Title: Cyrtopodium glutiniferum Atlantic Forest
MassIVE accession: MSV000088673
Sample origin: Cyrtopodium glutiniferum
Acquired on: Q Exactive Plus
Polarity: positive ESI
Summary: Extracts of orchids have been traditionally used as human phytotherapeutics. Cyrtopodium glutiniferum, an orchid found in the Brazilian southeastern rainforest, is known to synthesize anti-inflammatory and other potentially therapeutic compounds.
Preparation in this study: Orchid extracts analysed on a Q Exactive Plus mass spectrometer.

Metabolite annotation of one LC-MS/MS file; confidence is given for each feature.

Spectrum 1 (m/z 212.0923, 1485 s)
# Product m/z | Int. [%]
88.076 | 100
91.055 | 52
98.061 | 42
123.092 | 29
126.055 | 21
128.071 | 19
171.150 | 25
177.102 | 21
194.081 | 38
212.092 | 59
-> Ion formula C10H14NO4+; adduct and structure open. Estimated probability 0.99.
Assigned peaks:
  m/z 212.092 C10H14NO4+ precursor
  m/z 194.081 C10H12NO3+ loss of H2O
  m/z 128.071 C6H10NO2+ loss of C4H4O2
  m/z 126.055 C6H8NO2+ loss of C4H6O2
  m/z 98.061 C5H8NO+
  m/z 91.055 C7H7+
  m/z 88.076 C4H10NO+

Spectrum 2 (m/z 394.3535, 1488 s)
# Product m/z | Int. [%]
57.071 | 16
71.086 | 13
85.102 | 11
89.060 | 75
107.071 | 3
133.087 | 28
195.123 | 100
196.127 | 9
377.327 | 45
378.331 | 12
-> Likely formula C21H44O5 ([M+NH4]+, ion C21H48NO5+). Likely class: Organooxygen compounds. Estimated probability 0.98.
Assigned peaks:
  m/z 195.123 C8H19O5+
  m/z 85.102 C6H13+
  m/z 71.086 C5H11+
  m/z 57.071 C4H9+
Chance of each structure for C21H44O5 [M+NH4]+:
  2-[2-[2-(2-tridecoxyethoxy)ethoxy]ethoxy]ethanol, CCCCCCCCCCCCCOCCOCCOCCOCCO 0.30
  2-[2-[2-[2-(11-methyldodecoxy)ethoxy]ethoxy]ethoxy]ethanol, CC(C)CCCCCCCCCCOCCOCCOCCOCCO 0.05
  not listed 0.65

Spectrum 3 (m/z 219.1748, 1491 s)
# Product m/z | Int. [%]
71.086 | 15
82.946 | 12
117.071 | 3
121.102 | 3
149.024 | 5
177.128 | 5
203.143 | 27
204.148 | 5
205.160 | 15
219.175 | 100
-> Ion formula C15H23O+; adduct and structure open. Estimated probability 0.99.
Assigned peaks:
  m/z 219.175 C15H23O+ precursor
  m/z 205.160 C14H21O+ loss of CH2
  m/z 203.143 C14H19O+ loss of CH4
  m/z 177.128 C12H17O+ loss of C3H6
  m/z 121.102 C9H13+ loss of C6H10O
  m/z 117.071 C9H9+
  m/z 71.086 C5H11+

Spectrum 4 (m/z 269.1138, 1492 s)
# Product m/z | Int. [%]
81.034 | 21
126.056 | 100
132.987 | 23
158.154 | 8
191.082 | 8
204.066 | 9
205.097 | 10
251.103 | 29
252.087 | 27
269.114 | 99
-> Ion formula C12H17N2O5+; adduct and structure open. Estimated probability 0.99.
Assigned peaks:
  m/z 269.114 C12H17N2O5+ precursor
  m/z 252.087 C12H14NO5+ loss of NH3
  m/z 204.066 C11H10NO3+ loss of CH7NO2
  m/z 191.082 C10H11N2O2+ loss of C2H6O3
  m/z 126.056 C6H8NO2+
  m/z 81.034 C5H5O+
